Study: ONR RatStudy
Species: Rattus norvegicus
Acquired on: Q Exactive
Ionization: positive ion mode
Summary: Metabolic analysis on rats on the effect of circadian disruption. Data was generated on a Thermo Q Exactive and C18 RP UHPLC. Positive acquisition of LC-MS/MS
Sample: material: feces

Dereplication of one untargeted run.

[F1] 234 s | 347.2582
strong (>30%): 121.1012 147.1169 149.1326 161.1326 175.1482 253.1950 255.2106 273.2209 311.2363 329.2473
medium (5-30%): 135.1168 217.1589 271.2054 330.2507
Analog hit: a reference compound | CC(C=CC(=O)O)C1CCC2C3CCC4CC(O)CCC4(C)C3CC(O)C12C | [M+H-H2O]+ | delta -26.0157 | -C2H2. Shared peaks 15, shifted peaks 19. That gives C22H35O3+. The formula is firmer than the structure.
Peak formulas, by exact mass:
- m/z 329.2473 C22H33O2+ (H2O lost)
- m/z 311.2363 C22H31O+ (2 H2O lost)
- m/z 255.2106 C19H27+ (C3H8O3 lost)
- m/z 253.1950 C19H25+ (C3H10O3 lost)
- m/z 175.1482 C13H19+
- m/z 161.1326 C12H17+
- m/z 149.1326 C11H17+
- m/z 147.1169 C11H15+
- m/z 135.1168 C10H15+
- m/z 121.1012 C9H13+

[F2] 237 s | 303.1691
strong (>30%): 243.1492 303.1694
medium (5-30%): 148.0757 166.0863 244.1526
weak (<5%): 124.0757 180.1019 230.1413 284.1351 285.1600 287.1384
Composition C17H23N2O3+; not identified further. Possibly formed in the source. (p = 0.99).
Peak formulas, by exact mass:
- m/z 303.1694 C17H23N2O3+ precursor
- m/z 287.1384 C16H19N2O3+ (CH4 lost)
- m/z 285.1600 C17H21N2O2+ (H2O lost)
- m/z 243.1492 C15H19N2O+ (C2H4O2 lost)
- m/z 180.1019 C10H14NO2+
- m/z 166.0863 C9H12NO2+
- m/z 148.0757 C9H10NO+
- m/z 124.0757 C7H10NO+

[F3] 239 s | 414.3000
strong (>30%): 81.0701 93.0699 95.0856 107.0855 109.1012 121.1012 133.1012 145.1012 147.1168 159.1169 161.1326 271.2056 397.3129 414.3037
Composition C26H40NO3+; not identified further. (p = 1.00).
Peak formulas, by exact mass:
- m/z 414.3037 C26H40NO3+ precursor
- m/z 271.2056 C19H27O+
- m/z 161.1326 C12H17+
- m/z 159.1169 C12H15+
- m/z 147.1168 C11H15+
- m/z 145.1012 C11H13+
- m/z 133.1012 C10H13+
- m/z 121.1012 C9H13+
- m/z 109.1012 C8H13+
- m/z 107.0855 C8H11+
- m/z 95.0856 C7H11+
- m/z 93.0699 C7H9+
- m/z 81.0701 C6H9+

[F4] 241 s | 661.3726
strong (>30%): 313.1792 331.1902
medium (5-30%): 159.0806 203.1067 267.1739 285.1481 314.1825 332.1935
Composition C40H53O8+; not identified further. (p = 0.97).
Peak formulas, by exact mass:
- m/z 331.1902 C20H27O4+
- m/z 313.1792 C20H25O3+
- m/z 285.1481 C18H21O3+
- m/z 267.1739 C19H23O+
- m/z 203.1067 C13H15O2+
- m/z 159.0806 C11H11O+

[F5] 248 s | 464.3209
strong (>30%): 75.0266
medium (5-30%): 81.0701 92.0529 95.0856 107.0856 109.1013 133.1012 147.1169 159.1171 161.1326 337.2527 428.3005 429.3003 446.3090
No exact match. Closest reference: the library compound, CSCCNC1CCC2(C)C(C1)CC(O)C1C2CC(O)C2(C)C(C(C)CCC(=O)O)CCC12 ([M+H]+ 482.3299), shifted by -18.0106 (-H2O). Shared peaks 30, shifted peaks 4. That gives C27H46NO3S+. Most simply water lost: an anhydro form, or an in-source dehydration ion of the same compound, position undetermined. The link is tentative.
Peak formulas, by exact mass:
- m/z 446.3090 C27H44NO2S+ (H2O lost)
- m/z 428.3005 C27H42NOS+ (2 H2O lost)
- m/z 337.2527 C24H33O+
- m/z 161.1326 C12H17+
- m/z 159.1171 C12H15+
- m/z 147.1169 C11H15+
- m/z 133.1012 C10H13+
- m/z 109.1013 C8H13+
- m/z 107.0856 C8H11+
- m/z 95.0856 C7H11+
- m/z 92.0529 C3H10NS+
- m/z 81.0701 C6H9+
- m/z 75.0266 C3H7S+
